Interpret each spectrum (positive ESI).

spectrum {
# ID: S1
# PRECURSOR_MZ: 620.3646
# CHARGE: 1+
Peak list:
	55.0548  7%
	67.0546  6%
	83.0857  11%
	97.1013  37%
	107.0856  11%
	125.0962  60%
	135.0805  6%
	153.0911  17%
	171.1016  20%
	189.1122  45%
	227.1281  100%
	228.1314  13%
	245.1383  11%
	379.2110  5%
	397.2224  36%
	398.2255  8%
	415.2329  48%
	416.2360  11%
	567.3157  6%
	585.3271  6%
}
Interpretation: Tentative composition C30H54NO12+. Observed at 3.7 min.
Fragment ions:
55.0548 = C4H7+
67.0546 = C5H7+
83.0857 = C6H11+
97.1013 = C7H13+
107.0856 = C8H11+
125.0962 = C8H13O+
135.0805 = C9H11O+
153.0911 = C9H13O2+
171.1016 = C9H15O3+
189.1122 = C9H17O4+
227.1281 = C12H19O4+
245.1383 = C12H21O5+
397.2224 = C21H33O7+
415.2329 = C21H35O8+
567.3157 = C30H47O10+ loss of 2 H2O + NH3
585.3271 = C30H49O11+ loss of H2O + NH3

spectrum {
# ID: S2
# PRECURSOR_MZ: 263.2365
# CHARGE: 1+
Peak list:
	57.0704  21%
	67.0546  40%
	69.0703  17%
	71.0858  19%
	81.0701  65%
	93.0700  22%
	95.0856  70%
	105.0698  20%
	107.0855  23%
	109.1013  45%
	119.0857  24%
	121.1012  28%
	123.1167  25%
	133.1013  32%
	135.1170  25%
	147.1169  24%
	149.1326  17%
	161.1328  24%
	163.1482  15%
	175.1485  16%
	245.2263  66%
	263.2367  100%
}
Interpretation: Ion formula C18H31O+; adduct and structure open. (p = 1.00). Observed at 3.9 min.
Fragment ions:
57.0704 = C4H9+
67.0546 = C5H7+
69.0703 = C5H9+
71.0858 = C5H11+
81.0701 = C6H9+
93.0700 = C7H9+
95.0856 = C7H11+
105.0698 = C8H9+
107.0855 = C8H11+
109.1013 = C8H13+
119.0857 = C9H11+
123.1167 = C9H15+
133.1013 = C10H13+
135.1170 = C10H15+
147.1169 = C11H15+
149.1326 = C11H17+
161.1328 = C12H17+
163.1482 = C12H19+
175.1485 = C13H19+ loss of C5H12O
245.2263 = C18H29+ loss of H2O
263.2367 = C18H31O+ precursor

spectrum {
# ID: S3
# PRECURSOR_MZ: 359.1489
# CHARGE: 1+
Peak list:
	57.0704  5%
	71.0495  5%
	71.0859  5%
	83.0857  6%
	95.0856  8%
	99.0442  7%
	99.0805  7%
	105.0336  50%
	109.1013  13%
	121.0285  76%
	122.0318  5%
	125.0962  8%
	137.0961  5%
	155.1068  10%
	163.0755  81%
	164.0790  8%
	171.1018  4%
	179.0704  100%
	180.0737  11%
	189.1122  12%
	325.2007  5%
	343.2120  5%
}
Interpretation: Likely formula C20H22O6 ([M+H]+, ion C20H23O6+). (p = 0.99). Observed at 3.7 min.
Fragment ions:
57.0704 = C4H9+
71.0495 = C4H7O+
71.0859 = C5H11+
83.0857 = C6H11+
95.0856 = C7H11+
99.0442 = C5H7O2+
99.0805 = C6H11O+
105.0336 = C7H5O+
109.1013 = C8H13+
121.0285 = C7H5O2+
125.0962 = C8H13O+
137.0961 = C9H13O+
155.1068 = C9H15O2+
163.0755 = C10H11O2+
171.1018 = C9H15O3+
179.0704 = C10H11O3+
189.1122 = C9H17O4+

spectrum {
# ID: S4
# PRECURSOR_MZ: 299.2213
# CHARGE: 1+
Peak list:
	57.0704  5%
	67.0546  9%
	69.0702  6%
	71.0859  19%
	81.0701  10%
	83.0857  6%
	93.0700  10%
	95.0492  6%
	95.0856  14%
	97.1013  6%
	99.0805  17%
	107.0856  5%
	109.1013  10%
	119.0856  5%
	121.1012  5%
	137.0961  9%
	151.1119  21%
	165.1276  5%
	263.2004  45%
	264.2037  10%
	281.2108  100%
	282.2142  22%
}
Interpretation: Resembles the [M+H]+ spectrum of FA 18:2;O (m/z 297.2424); the precursor differs by +O -CH2. That gives C17H30O4 ([M+H]+). The link is tentative. Observed at 3.7 min.
Fragment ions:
57.0704 = C4H9+
67.0546 = C5H7+
69.0702 = C5H9+
71.0859 = C5H11+
81.0701 = C6H9+
83.0857 = C6H11+
93.0700 = C7H9+
95.0492 = C6H7O+
95.0856 = C7H11+
97.1013 = C7H13+
99.0805 = C6H11O+
107.0856 = C8H11+
109.1013 = C8H13+
119.0856 = C9H11+
137.0961 = C9H13O+
151.1119 = C10H15O+
165.1276 = C11H17O+
263.2004 = C17H27O2+ loss of 2 H2O
281.2108 = C17H29O3+ loss of H2O

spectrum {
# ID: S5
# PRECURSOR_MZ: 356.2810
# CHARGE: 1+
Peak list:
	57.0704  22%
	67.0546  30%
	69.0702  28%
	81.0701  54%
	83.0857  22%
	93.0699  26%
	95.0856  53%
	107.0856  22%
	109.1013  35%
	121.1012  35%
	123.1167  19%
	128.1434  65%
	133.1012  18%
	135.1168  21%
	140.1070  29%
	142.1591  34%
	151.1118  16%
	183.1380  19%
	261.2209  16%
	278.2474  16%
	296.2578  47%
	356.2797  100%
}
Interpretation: Tentative composition C20H38NO4+. (p = 0.80). Observed at 3.9 min.
Fragment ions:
57.0704 = C4H9+
67.0546 = C5H7+
69.0702 = C5H9+
81.0701 = C6H9+
83.0857 = C6H11+
93.0699 = C7H9+
95.0856 = C7H11+
107.0856 = C8H11+
109.1013 = C8H13+
123.1167 = C9H15+
128.1434 = C8H18N+
133.1012 = C10H13+
135.1168 = C10H15+
140.1070 = C8H14NO+
142.1591 = C9H20N+
151.1118 = C10H15O+
183.1380 = C11H19O2+
261.2209 = C18H29O+ loss of C2H9NO3
278.2474 = C18H32NO+ loss of C2H6O3
296.2578 = C18H34NO2+ loss of C2H4O2
356.2797 = C20H38NO4+ precursor

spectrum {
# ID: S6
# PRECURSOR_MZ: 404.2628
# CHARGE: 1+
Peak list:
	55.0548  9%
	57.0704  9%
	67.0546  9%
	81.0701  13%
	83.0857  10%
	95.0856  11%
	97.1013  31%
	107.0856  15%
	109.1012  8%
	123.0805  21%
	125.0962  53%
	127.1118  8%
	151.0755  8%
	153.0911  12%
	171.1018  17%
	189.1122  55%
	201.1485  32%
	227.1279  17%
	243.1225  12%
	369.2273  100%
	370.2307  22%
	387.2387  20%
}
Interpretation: Likely formula C20H34O7 ([M+NH4]+, ion C20H38NO7+). (p = 0.96). Observed at 3.8 min.
Fragment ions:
55.0548 = C4H7+
57.0704 = C4H9+
67.0546 = C5H7+
81.0701 = C6H9+
83.0857 = C6H11+
95.0856 = C7H11+
97.1013 = C7H13+
107.0856 = C8H11+
109.1012 = C8H13+
125.0962 = C8H13O+
127.1118 = C8H15O+
151.0755 = C9H11O2+
153.0911 = C9H13O2+
171.1018 = C9H15O3+
189.1122 = C9H17O4+
201.1485 = C11H21O3+
227.1279 = C12H19O4+
243.1225 = C12H19O5+
369.2273 = C20H33O6+ loss of H2O + NH3
387.2387 = C20H35O7+ loss of NH3

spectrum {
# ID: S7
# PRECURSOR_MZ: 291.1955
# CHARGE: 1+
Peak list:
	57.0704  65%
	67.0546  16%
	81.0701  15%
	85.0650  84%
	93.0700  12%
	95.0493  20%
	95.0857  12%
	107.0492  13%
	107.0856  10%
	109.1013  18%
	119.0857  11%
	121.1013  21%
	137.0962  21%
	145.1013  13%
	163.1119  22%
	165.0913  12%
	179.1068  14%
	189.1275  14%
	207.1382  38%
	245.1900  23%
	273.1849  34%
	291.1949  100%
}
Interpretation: Ion formula C18H27O3+; adduct and structure open. (p = 0.99). Observed at 3.7 min.
Fragment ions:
57.0704 = C4H9+
67.0546 = C5H7+
81.0701 = C6H9+
85.0650 = C5H9O+
93.0700 = C7H9+
95.0493 = C6H7O+
95.0857 = C7H11+
107.0492 = C7H7O+
107.0856 = C8H11+
109.1013 = C8H13+
119.0857 = C9H11+
137.0962 = C9H13O+
145.1013 = C11H13+
163.1119 = C11H15O+
165.0913 = C10H13O2+
179.1068 = C11H15O2+
189.1275 = C13H17O+
207.1382 = C13H19O2+ loss of C5H8O
245.1900 = C17H25O+ loss of CH2O2
273.1849 = C18H25O2+ loss of H2O
291.1949 = C18H27O3+ precursor

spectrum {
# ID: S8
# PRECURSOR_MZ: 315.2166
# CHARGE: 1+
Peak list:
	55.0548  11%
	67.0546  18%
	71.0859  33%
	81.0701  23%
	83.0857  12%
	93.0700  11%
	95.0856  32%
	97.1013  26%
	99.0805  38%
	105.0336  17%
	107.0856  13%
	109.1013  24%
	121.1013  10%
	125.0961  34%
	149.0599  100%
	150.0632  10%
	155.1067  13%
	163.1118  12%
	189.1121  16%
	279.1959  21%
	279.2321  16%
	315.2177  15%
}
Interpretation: Tentative composition C17H31O5+. (p = 0.81). Observed at 3.6 min.
Fragment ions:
55.0548 = C4H7+
67.0546 = C5H7+
71.0859 = C5H11+
81.0701 = C6H9+
83.0857 = C6H11+
93.0700 = C7H9+
95.0856 = C7H11+
97.1013 = C7H13+
99.0805 = C6H11O+
105.0336 = C7H5O+
107.0856 = C8H11+
109.1013 = C8H13+
125.0961 = C8H13O+
149.0599 = C9H9O2+
155.1067 = C9H15O2+
163.1118 = C11H15O+
189.1121 = C9H17O4+
279.1959 = C17H27O3+ loss of 2 H2O
315.2177 = C17H31O5+ precursor

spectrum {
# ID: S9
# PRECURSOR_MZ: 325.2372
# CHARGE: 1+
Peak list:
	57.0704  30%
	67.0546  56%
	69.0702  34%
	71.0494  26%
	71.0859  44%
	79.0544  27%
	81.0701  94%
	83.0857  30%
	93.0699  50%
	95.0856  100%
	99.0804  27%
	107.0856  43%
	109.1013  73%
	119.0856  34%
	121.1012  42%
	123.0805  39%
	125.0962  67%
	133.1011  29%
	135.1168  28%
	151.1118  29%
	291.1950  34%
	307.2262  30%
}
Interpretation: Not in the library, but it fragments like FA 18:2;O offset by +27.9949 = +CO. Formula C19H32O4, [M+H]+. The formula is firmer than the structure. Observed at 4.0 min.
Fragment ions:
57.0704 = C4H9+
67.0546 = C5H7+
69.0702 = C5H9+
71.0494 = C4H7O+
71.0859 = C5H11+
79.0544 = C6H7+
81.0701 = C6H9+
83.0857 = C6H11+
93.0699 = C7H9+
95.0856 = C7H11+
99.0804 = C6H11O+
107.0856 = C8H11+
109.1013 = C8H13+
119.0856 = C9H11+
125.0962 = C8H13O+
133.1011 = C10H13+
135.1168 = C10H15+
151.1118 = C10H15O+
307.2262 = C19H31O3+ loss of H2O

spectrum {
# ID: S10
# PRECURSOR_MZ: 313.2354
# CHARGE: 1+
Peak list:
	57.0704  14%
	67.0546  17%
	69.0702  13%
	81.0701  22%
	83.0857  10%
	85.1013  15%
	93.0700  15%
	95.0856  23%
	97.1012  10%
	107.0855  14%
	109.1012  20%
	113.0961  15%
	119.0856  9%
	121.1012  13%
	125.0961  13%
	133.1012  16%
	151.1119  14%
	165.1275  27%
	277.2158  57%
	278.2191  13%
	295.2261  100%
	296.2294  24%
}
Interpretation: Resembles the [M+H-H2O]+ spectrum of FA 18:2;O3 (m/z 311.2217); the precursor differs by +H2. Ion formula C18H33O4+. The link is tentative. Observed at 3.7 min.
Fragment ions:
57.0704 = C4H9+
67.0546 = C5H7+
69.0702 = C5H9+
81.0701 = C6H9+
83.0857 = C6H11+
85.1013 = C6H13+
93.0700 = C7H9+
95.0856 = C7H11+
97.1012 = C7H13+
107.0855 = C8H11+
109.1012 = C8H13+
113.0961 = C7H13O+
119.0856 = C9H11+
125.0961 = C8H13O+
133.1012 = C10H13+
151.1119 = C10H15O+
165.1275 = C11H17O+
277.2158 = C18H29O2+ loss of 2 H2O
295.2261 = C18H31O3+ loss of H2O

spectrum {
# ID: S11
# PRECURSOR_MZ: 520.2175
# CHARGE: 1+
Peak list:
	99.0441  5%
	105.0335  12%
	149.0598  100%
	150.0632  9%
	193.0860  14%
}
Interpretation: Likely formula C26H30O10 ([M+NH4]+, ion C26H34NO10+). Likely class: Benzene and substituted derivatives. (p = 0.97). Observed at 3.9 min.
Fragment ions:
99.0441 = C5H7O2+
105.0335 = C7H5O+
149.0598 = C9H9O2+
193.0860 = C11H13O3+
Possible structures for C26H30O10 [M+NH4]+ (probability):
O=C(CCC(=O)OCCOCCOC(=O)c1ccccc1)OCCOCCOC(=O)c1ccccc1 (in silico): 23%
something else: 77%

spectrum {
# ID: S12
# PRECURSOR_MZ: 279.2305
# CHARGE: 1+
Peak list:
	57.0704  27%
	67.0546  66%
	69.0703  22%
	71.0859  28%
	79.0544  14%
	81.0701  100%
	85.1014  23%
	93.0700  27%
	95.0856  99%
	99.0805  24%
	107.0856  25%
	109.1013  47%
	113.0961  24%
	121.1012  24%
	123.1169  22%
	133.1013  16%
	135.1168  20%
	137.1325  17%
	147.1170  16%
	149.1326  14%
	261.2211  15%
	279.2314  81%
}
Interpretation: Ion formula C18H31O2+; adduct and structure open. (p = 1.00). Observed at 3.7 min.
Fragment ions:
57.0704 = C4H9+
67.0546 = C5H7+
69.0703 = C5H9+
71.0859 = C5H11+
79.0544 = C6H7+
81.0701 = C6H9+
85.1014 = C6H13+
93.0700 = C7H9+
95.0856 = C7H11+
99.0805 = C6H11O+
107.0856 = C8H11+
109.1013 = C8H13+
113.0961 = C7H13O+
123.1169 = C9H15+
133.1013 = C10H13+
135.1168 = C10H15+
137.1325 = C10H17+
147.1170 = C11H15+
149.1326 = C11H17+
261.2211 = C18H29O+ loss of H2O
279.2314 = C18H31O2+ precursor

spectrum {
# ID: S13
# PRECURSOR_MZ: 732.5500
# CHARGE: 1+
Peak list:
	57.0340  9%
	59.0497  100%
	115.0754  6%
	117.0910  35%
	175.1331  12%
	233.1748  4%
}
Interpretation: PPG (12), CC(O)COC(C)COC(C)COC(C)COC(C)COC(C)COC(C)COC(C)COC(C)COC(C)COC(C)COC(C)CO; C36H74O13, [M+NH4]+. No standard was run. (p = 0.94). Observed at 3.9 min.
Fragment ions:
57.0340 = C3H5O+
59.0497 = C3H7O+
115.0754 = C6H11O2+
117.0910 = C6H13O2+
175.1331 = C9H19O3+
233.1748 = C12H25O4+
Possible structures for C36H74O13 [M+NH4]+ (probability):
PPG (12), CC(O)COC(C)COC(C)COC(C)COC(C)COC(C)COC(C)COC(C)COC(C)COC(C)COC(C)COC(C)CO: 94%
something else: 6%

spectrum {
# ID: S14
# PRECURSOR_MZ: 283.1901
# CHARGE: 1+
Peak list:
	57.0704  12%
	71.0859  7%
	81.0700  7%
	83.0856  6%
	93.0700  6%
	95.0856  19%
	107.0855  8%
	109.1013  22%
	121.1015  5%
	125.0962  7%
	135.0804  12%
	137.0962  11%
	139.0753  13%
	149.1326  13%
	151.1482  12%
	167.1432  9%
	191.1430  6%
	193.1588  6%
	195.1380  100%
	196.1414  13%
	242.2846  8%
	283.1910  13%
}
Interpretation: Likely formula C16H26O4 ([M+H]+, ion C16H27O4+). (p = 0.93). Observed at 4.0 min.
Fragment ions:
57.0704 = C4H9+
71.0859 = C5H11+
81.0700 = C6H9+
83.0856 = C6H11+
93.0700 = C7H9+
95.0856 = C7H11+
107.0855 = C8H11+
109.1013 = C8H13+
125.0962 = C8H13O+
135.0804 = C9H11O+
137.0962 = C9H13O+
139.0753 = C8H11O2+
149.1326 = C11H17+
151.1482 = C11H19+
167.1432 = C11H19O+
191.1430 = C13H19O+ loss of C3H8O3
193.1588 = C13H21O+ loss of C3H6O3
195.1380 = C12H19O2+ loss of C4H8O2
283.1910 = C16H27O4+ precursor

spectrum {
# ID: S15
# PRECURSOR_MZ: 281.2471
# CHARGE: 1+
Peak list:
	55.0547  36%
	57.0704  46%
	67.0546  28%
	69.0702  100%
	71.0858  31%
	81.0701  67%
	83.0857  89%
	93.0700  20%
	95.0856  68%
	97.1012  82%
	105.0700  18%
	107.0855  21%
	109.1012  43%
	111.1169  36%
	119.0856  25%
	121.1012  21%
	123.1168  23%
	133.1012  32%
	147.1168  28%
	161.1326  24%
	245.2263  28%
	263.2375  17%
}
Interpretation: Ion formula C18H33O2+; adduct and structure open. Likely class: Fatty Acyls. (p = 1.00). Observed at 3.9 min.
Fragment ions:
55.0547 = C4H7+
57.0704 = C4H9+
67.0546 = C5H7+
69.0702 = C5H9+
71.0858 = C5H11+
81.0701 = C6H9+
83.0857 = C6H11+
93.0700 = C7H9+
95.0856 = C7H11+
97.1012 = C7H13+
105.0700 = C8H9+
107.0855 = C8H11+
109.1012 = C8H13+
111.1169 = C8H15+
119.0856 = C9H11+
123.1168 = C9H15+
133.1012 = C10H13+
147.1168 = C11H15+
245.2263 = C18H29+ loss of 2 H2O
263.2375 = C18H31O+ loss of H2O

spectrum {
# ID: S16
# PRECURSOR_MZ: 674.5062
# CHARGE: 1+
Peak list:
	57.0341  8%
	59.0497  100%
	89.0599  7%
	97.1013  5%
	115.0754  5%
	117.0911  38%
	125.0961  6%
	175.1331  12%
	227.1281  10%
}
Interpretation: PPG (11), CC(O)COC(C)COC(C)COC(C)COC(C)COC(C)COC(C)COC(C)COC(C)COC(C)COC(C)CO; C33H68O12, [M+NH4]+. No standard was run. (p = 0.91). Observed at 3.7 min.
Fragment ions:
57.0341 = C3H5O+
59.0497 = C3H7O+
89.0599 = C4H9O2+
97.1013 = C7H13+
115.0754 = C6H11O2+
117.0911 = C6H13O2+
125.0961 = C8H13O+
175.1331 = C9H19O3+
227.1281 = C12H19O4+
Possible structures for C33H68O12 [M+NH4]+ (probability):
PPG (11), CC(O)COC(C)COC(C)COC(C)COC(C)COC(C)COC(C)COC(C)COC(C)COC(C)COC(C)CO: 91%
something else: 9%

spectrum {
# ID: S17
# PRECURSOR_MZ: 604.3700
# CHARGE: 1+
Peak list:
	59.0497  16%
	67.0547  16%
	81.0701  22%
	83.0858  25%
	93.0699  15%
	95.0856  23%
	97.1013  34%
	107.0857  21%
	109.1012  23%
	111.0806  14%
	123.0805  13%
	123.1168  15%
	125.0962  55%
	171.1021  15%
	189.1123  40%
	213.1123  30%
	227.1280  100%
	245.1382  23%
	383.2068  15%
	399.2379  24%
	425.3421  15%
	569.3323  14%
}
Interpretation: Likely formula C30H50O11 ([M+NH4]+, ion C30H54NO11+). (p = 0.98). Observed at 3.8 min.
Fragment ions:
59.0497 = C3H7O+
67.0547 = C5H7+
81.0701 = C6H9+
83.0858 = C6H11+
93.0699 = C7H9+
95.0856 = C7H11+
97.1013 = C7H13+
107.0857 = C8H11+
109.1012 = C8H13+
111.0806 = C7H11O+
123.1168 = C9H15+
125.0962 = C8H13O+
171.1021 = C9H15O3+
189.1123 = C9H17O4+
213.1123 = C11H17O4+
227.1280 = C12H19O4+
245.1382 = C12H21O5+
383.2068 = C20H31O7+
399.2379 = C21H35O7+
425.3421 = C29H45O2+
569.3323 = C30H49O10+ loss of H2O + NH3

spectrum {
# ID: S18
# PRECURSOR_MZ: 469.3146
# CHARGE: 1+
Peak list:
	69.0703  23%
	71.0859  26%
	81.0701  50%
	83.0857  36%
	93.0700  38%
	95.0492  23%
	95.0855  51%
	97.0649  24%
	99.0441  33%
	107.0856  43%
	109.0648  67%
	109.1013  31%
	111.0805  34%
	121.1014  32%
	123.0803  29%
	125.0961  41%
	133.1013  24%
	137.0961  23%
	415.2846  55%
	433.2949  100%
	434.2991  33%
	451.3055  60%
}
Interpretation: The ion is best explained as C26H45O7+. Observed at 3.9 min.
Fragment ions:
69.0703 = C5H9+
71.0859 = C5H11+
81.0701 = C6H9+
83.0857 = C6H11+
93.0700 = C7H9+
95.0492 = C6H7O+
95.0855 = C7H11+
97.0649 = C6H9O+
99.0441 = C5H7O2+
107.0856 = C8H11+
109.0648 = C7H9O+
109.1013 = C8H13+
111.0805 = C7H11O+
125.0961 = C8H13O+
133.1013 = C10H13+
137.0961 = C9H13O+
415.2846 = C26H39O4+ loss of 3 H2O
433.2949 = C26H41O5+ loss of 2 H2O
451.3055 = C26H43O6+ loss of H2O

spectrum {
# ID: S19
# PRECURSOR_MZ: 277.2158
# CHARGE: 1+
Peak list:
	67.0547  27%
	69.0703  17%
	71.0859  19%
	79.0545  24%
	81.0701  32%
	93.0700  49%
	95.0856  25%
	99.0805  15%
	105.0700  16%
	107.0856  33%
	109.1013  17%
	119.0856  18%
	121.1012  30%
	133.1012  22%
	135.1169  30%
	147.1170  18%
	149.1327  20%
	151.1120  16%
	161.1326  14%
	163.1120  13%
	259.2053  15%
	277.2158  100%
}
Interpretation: Ion formula C18H29O2+; adduct and structure open. (p = 1.00). Observed at 3.7 min.
Fragment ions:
67.0547 = C5H7+
69.0703 = C5H9+
71.0859 = C5H11+
79.0545 = C6H7+
81.0701 = C6H9+
93.0700 = C7H9+
95.0856 = C7H11+
99.0805 = C6H11O+
105.0700 = C8H9+
107.0856 = C8H11+
109.1013 = C8H13+
119.0856 = C9H11+
133.1012 = C10H13+
135.1169 = C10H15+
147.1170 = C11H15+
149.1327 = C11H17+
151.1120 = C10H15O+
161.1326 = C12H17+
163.1120 = C11H15O+
259.2053 = C18H27O+ loss of H2O
277.2158 = C18H29O2+ precursor

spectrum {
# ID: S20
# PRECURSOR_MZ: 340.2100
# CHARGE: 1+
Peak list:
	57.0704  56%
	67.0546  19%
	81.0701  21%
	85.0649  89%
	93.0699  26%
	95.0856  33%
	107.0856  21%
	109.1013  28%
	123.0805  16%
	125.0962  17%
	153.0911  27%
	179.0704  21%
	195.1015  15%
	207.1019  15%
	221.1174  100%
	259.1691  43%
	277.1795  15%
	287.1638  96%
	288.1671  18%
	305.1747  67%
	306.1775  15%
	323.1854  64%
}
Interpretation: Likely formula C18H26O5 ([M+NH4]+, ion C18H30NO5+). (p = 0.98). Observed at 3.7 min.
Fragment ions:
57.0704 = C4H9+
67.0546 = C5H7+
81.0701 = C6H9+
85.0649 = C5H9O+
93.0699 = C7H9+
95.0856 = C7H11+
107.0856 = C8H11+
109.1013 = C8H13+
125.0962 = C8H13O+
153.0911 = C9H13O2+
179.0704 = C10H11O3+
195.1015 = C11H15O3+
207.1019 = C12H15O3+
221.1174 = C13H17O3+
259.1691 = C17H23O2+ loss of CH7NO3
277.1795 = C17H25O3+ loss of CH5NO2
287.1638 = C18H23O3+ loss of 2 H2O + NH3
305.1747 = C18H25O4+ loss of H2O + NH3
323.1854 = C18H27O5+ loss of NH3

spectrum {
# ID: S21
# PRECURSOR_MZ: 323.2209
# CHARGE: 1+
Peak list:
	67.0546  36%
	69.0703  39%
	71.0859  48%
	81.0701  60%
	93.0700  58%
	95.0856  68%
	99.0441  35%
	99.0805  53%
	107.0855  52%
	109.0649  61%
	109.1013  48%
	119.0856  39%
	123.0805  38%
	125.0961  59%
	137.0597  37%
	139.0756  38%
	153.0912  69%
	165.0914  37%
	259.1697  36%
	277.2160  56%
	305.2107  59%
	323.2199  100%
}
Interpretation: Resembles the [M+H-H2O]+ spectrum of FA 18:3;O2 (m/z 293.2111); the precursor differs by +CH2O. That gives C19H31O4+. Treat the relationship as a lead only. Observed at 3.6 min.
Fragment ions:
67.0546 = C5H7+
69.0703 = C5H9+
81.0701 = C6H9+
93.0700 = C7H9+
95.0856 = C7H11+
99.0441 = C5H7O2+
99.0805 = C6H11O+
107.0855 = C8H11+
109.0649 = C7H9O+
109.1013 = C8H13+
119.0856 = C9H11+
125.0961 = C8H13O+
137.0597 = C8H9O2+
139.0756 = C8H11O2+
153.0912 = C9H13O2+
165.0914 = C10H13O2+
305.2107 = C19H29O3+ loss of H2O
323.2199 = C19H31O4+ precursor

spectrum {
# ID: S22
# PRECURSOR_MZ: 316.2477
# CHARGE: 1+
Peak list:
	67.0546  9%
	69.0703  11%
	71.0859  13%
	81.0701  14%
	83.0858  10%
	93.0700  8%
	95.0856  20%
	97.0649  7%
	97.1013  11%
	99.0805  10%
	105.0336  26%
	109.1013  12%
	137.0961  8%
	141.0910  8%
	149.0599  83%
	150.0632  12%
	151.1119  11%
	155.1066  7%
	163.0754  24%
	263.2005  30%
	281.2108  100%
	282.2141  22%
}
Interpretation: Likely formula C17H30O4 ([M+NH4]+, ion C17H34NO4+). (p = 0.99). Observed at 3.8 min.
Fragment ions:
67.0546 = C5H7+
69.0703 = C5H9+
71.0859 = C5H11+
81.0701 = C6H9+
83.0858 = C6H11+
93.0700 = C7H9+
95.0856 = C7H11+
97.0649 = C6H9O+
97.1013 = C7H13+
99.0805 = C6H11O+
105.0336 = C7H5O+
109.1013 = C8H13+
137.0961 = C9H13O+
141.0910 = C8H13O2+
149.0599 = C9H9O2+
151.1119 = C10H15O+
155.1066 = C9H15O2+
163.0754 = C10H11O2+
263.2005 = C17H27O2+ loss of 2 H2O + NH3
281.2108 = C17H29O3+ loss of H2O + NH3

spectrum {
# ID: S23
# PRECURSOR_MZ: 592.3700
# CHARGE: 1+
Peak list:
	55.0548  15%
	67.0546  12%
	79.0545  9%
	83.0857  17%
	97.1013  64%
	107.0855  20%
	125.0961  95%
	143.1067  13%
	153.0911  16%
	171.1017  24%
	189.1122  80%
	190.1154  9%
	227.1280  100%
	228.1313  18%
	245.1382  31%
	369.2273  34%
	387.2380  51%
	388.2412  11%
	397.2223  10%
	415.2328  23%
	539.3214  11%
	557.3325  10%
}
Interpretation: Likely formula C29H50O11 ([M+NH4]+, ion C29H54NO11+). (p = 1.00). Observed at 3.6 min.
Fragment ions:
55.0548 = C4H7+
67.0546 = C5H7+
79.0545 = C6H7+
83.0857 = C6H11+
97.1013 = C7H13+
107.0855 = C8H11+
125.0961 = C8H13O+
143.1067 = C8H15O2+
153.0911 = C9H13O2+
171.1017 = C9H15O3+
189.1122 = C9H17O4+
227.1280 = C12H19O4+
245.1382 = C12H21O5+
369.2273 = C20H33O6+
387.2380 = C20H35O7+
415.2328 = C21H35O8+
539.3214 = C29H47O9+ loss of 2 H2O + NH3
557.3325 = C29H49O10+ loss of H2O + NH3

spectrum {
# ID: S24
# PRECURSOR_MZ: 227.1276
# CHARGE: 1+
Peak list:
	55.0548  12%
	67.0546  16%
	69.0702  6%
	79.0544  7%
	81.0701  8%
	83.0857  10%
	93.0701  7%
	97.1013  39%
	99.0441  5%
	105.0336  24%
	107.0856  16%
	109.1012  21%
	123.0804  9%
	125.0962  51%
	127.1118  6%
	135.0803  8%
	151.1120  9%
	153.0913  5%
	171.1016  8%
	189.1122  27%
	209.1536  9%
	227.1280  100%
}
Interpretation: Ion formula C12H19O4+; adduct and structure open. May be an in-source fragment. (p = 1.00). Observed at 3.9 min.
Fragment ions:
55.0548 = C4H7+
67.0546 = C5H7+
69.0702 = C5H9+
79.0544 = C6H7+
81.0701 = C6H9+
83.0857 = C6H11+
93.0701 = C7H9+
97.1013 = C7H13+
99.0441 = C5H7O2+
105.0336 = C7H5O+
107.0856 = C8H11+
109.1012 = C8H13+
125.0962 = C8H13O+
127.1118 = C8H15O+
135.0803 = C9H11O+ loss of C3H8O3
151.1120 = C10H15O+ loss of C2H4O3
153.0913 = C9H13O2+ loss of C3H6O2
171.1016 = C9H15O3+ loss of C3H4O
189.1122 = C9H17O4+ loss of C3H2
227.1280 = C12H19O4+ precursor

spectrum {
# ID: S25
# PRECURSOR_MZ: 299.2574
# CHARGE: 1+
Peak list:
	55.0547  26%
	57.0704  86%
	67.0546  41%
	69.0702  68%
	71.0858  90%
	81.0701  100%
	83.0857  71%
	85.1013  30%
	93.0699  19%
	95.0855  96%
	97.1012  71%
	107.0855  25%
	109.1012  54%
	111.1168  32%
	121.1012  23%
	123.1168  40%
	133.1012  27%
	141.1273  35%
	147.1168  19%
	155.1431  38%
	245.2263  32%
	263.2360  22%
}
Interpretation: Likely formula C18H34O3 ([M+H]+, ion C18H35O3+). Likely class: Fatty Acyls. (p = 0.84). Observed at 3.9 min.
Fragment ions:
55.0547 = C4H7+
57.0704 = C4H9+
67.0546 = C5H7+
69.0702 = C5H9+
71.0858 = C5H11+
81.0701 = C6H9+
83.0857 = C6H11+
85.1013 = C6H13+
93.0699 = C7H9+
95.0855 = C7H11+
97.1012 = C7H13+
107.0855 = C8H11+
109.1012 = C8H13+
111.1168 = C8H15+
123.1168 = C9H15+
133.1012 = C10H13+
141.1273 = C9H17O+
147.1168 = C11H15+
155.1431 = C10H19O+
245.2263 = C18H29+ loss of 3 H2O
263.2360 = C18H31O+ loss of 2 H2O
Possible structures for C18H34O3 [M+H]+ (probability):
9-Oxooctadecanoic acid, CCCCCCCCCC(=O)CCCCCCCC(=O)O: 46%
10-Oxooctadecanoic acid, CCCCCCCCC(=O)CCCCCCCCC(=O)O: 5%
FA 18:1+1O, CCCCCCCCC1OC1CCCCCCCC(=O)O: 4%
something else: 45%

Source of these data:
Organism: Homo sapiens
Acquired on: Q Exactive
Study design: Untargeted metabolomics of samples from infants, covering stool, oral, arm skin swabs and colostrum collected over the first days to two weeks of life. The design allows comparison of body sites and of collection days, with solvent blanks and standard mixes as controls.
Extract: ethanol-water (9:1)
Method: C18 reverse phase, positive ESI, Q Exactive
Material: arm skin swab
Time: day 4
Keywords: SEED, untargeted metabolomics, fecal
Repository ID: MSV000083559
